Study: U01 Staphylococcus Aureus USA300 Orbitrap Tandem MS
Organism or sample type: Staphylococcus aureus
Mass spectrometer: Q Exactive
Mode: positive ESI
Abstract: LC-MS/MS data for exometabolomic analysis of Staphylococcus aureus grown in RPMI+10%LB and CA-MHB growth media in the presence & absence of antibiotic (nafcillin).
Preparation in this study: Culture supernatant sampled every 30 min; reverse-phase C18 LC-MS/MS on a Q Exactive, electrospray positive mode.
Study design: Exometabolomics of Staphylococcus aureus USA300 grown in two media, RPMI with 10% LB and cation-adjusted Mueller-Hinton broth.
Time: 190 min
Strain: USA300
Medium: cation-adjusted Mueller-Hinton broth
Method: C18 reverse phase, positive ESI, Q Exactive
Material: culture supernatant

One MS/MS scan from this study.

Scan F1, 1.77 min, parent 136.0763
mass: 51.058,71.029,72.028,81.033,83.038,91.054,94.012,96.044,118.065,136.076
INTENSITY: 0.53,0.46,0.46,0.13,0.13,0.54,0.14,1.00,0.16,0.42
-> Ion formula C8H10NO+; adduct and structure open. Confidence 0.91.
Annotated peaks: 81.033: C5H5O+ (loss of C3H5N); 91.054: C7H7+ (loss of CH3NO); 96.044: C5H6NO+ (loss of C3H4); 118.065: C8H8N+ (loss of H2O); 136.076: C8H10NO+ precursor
